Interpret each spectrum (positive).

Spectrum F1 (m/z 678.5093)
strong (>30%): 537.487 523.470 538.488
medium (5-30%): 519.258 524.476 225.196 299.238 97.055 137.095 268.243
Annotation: Fragments are those of a phosphatidylethanolamine. Mass fits PE 31:0, C36H72NO8P, as [M+H]+. RT 5.7 min.
Peak formulas, by exact mass: m/z 137.095 C9H13O+; m/z 299.238 C21H31O+; m/z 523.470 C33H63O4+ loss of C3H10NO4P; m/z 537.487 C34H65O4+ loss of C2H8NO4P

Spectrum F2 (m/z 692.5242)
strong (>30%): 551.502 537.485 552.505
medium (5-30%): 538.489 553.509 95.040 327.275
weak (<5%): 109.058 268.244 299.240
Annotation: Level 3: PE 32:0 | C37H74NO8P | [M+H]+. RT 6.5 min.
Peak formulas, by exact mass: m/z 299.240 C21H31O+; m/z 537.485 C34H65O4+ loss of C3H10NO4P; m/z 551.502 C35H67O4+ loss of C2H8NO4P

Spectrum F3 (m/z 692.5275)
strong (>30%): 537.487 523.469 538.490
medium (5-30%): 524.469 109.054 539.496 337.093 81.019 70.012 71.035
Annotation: Ion formula C37H75NO8P+; adduct and structure open. Class: Glycerophospholipids. RT 5.1 min.
Peak formulas, by exact mass: m/z 81.019 CH5O4+; m/z 523.469 C33H63O4+ loss of C4H12NO4P; m/z 524.469 C32H62NO4+ loss of C5H13O4P; m/z 537.487 C34H65O4+ loss of C3H10NO4P

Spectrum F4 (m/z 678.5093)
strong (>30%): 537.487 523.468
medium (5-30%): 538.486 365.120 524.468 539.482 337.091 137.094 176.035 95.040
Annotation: phosphatidylethanolamine; PE 31:0; C36H72NO8P; [M+H]+. RT 5.0 min.
Peak formulas, by exact mass: m/z 176.035 C9H6NO3+; m/z 524.468 C32H62NO4+ loss of C4H11O4P; m/z 537.487 C34H65O4+ loss of C2H8NO4P; m/z 538.486 C33H64NO4+ loss of C3H9O4P

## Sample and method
Species: Pseudomonas fluorescens
Instrument: impact HD
Study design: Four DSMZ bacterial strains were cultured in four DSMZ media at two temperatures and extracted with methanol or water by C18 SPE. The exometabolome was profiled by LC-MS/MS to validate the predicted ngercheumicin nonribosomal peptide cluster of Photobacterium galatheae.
Setting: growth temperature 28 C
Extract: methanol
Medium: DSMZ medium 1
Strain: DSM 106121
Data set: Untargeted LC-MS/MS bacterial exometabolome
Keywords: Natural products
